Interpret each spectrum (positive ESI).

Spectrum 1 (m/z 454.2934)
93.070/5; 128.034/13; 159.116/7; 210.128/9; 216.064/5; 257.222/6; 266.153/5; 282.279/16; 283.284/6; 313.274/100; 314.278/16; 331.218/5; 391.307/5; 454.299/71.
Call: [M+H]+ of LPE 16:0, C21H44NO7P (rule-based lipid annotation). Eluted at 4.6 min.
Peaks:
  454.299 precursor
  313.274 C19H37O3+ loss of C2H8NO4P
  282.279 C18H36NO+ loss of C3H9O6P
  266.153 C11H25NO4P+ loss of C10H20O3
  216.064 C5H15NO6P+
  210.128 C15H16N+
  128.034 C5H6NO3+
  93.070 C7H9+

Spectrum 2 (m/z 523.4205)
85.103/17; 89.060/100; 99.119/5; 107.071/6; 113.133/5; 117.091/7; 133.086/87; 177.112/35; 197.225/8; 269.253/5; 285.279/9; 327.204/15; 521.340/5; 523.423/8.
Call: Likely formula C28H58O8 ([M+H]+, ion C28H59O8+). Eluted at 6.0 min.
Ranked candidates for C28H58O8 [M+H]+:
  CCCCCCCCCCCCCCOCCOCCOCCOCCOCCOCCOCCO 0.45
  other 0.55
Peaks:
  523.423 precursor
  327.204 C14H31O8+ loss of C14H28
  285.279 C18H37O2+
  117.091 C6H13O2+
  113.133 C8H17+
  107.071 C4H11O3+

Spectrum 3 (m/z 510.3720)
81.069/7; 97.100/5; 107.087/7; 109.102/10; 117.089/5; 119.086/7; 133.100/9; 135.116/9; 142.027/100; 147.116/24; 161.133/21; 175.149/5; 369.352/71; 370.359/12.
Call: C29H52NO4P, [M+H]+: O(CCN)P(=O)(O)OC1CCC2(C)C(=CCC3C2CCC2(C)C(C(C)CCCC(C)C)CCC32)C1 or an isomer (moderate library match). Eluted at 6.6 min.
Peaks:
  369.352 C27H45+ loss of C2H8NO4P
  175.149 C13H19+
  161.133 C12H17+
  147.116 C11H15+
  142.027 C2H9NO4P+
  119.086 C9H11+
  107.087 C8H11+
  81.069 C6H9+

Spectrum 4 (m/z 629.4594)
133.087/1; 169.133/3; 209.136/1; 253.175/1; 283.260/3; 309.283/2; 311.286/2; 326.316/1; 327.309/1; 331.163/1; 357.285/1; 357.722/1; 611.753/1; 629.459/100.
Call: Not annotated. Eluted at 7.3 min.

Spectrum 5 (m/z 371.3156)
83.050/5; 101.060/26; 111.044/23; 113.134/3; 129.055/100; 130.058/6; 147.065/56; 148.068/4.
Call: Di(2-ethylhexyl) adipate, C22H42O4, [M+H]+, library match (level 2). SMILES CCCCC(CC)COC(=O)CCCCC(=O)OCC(CC)CCCC. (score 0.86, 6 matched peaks). Eluted at 7.5 min.
Peaks:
  147.065 C6H11O4+
  129.055 C6H9O3+
  111.044 C6H7O2+
  101.060 C5H9O2+

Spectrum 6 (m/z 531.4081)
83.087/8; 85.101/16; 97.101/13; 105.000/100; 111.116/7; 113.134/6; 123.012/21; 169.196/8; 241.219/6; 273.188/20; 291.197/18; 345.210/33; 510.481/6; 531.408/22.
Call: C30H58O5S, [M+H]+: CCCCCCCCCCCCOC(=O)CCSCCC(=O)OCCCCCCC(O)CCCCC or an isomer (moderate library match). Branching and double-bond position are not determined by this spectrum. Eluted at 8.4 min.
Peaks:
  531.408 precursor
  345.210 C18H33O4S+ loss of C12H26O
  291.197 C18H27O3+
  273.188 C15H29O2S+
  169.196 C12H25+
  123.012 C3H7O3S+
  111.116 C8H15+
  105.000 C3H5O2S+
  97.101 C7H13+
  85.101 C6H13+
  83.087 C6H11+

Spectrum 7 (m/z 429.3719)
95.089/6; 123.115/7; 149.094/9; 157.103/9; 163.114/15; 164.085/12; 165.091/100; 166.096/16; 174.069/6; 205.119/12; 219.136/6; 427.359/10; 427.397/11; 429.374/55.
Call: Composition C29H49O2+; not identified further. Eluted at 8.8 min.
Peaks:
  429.374 precursor
  165.091 C10H13O2+

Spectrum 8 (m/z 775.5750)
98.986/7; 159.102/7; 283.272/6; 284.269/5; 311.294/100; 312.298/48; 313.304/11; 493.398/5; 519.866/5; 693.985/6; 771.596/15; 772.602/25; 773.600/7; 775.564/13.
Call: Unassigned. Eluted at 8.8 min.

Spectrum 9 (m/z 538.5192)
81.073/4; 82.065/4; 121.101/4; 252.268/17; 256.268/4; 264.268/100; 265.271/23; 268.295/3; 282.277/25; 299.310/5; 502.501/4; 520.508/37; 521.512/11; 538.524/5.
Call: Level 3: Cer 18:1;O2/16:0 | C34H67NO3 | [M+H]+. Eluted at 9.1 min.
Peaks:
  538.524 precursor
  520.508 C34H66NO2+ loss of H2O
  264.268 C18H34N+
  252.268 C17H34N+
  121.101 C9H13+

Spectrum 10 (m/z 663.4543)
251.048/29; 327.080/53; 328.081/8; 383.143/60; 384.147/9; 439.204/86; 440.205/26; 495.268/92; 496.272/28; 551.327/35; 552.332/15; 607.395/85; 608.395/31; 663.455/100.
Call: Tris(2,4-di-tert-butylphenyl)phosphate, C42H63O4P, [M+H]+, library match (level 2). SMILES CC(C)(C)c1ccc(OP(=O)(Oc2ccc(C(C)(C)C)cc2C(C)(C)C)Oc2ccc(C(C)(C)C)cc2C(C)(C)C)c(C(C)(C)C)c1. Eluted at 9.5 min.
Peaks:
  663.455 precursor
  607.395 C38H56O4P+ loss of C4H8
  551.327 C34H48O4P+ loss of C8H16
  495.268 C30H40O4P+ loss of C12H24
  439.204 C26H32O4P+
  383.143 C22H24O4P+

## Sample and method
Organism or sample type: Homo sapiens
Acquired on: maXis
Study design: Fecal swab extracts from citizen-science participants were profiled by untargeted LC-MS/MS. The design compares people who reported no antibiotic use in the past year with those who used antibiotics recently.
Extract: 90% ethanol
Method: RP C18 LC-MS/MS positive, maXis qTOF
Material: feces (swab extract)
Project: AMG 500 antibiotics 09222016
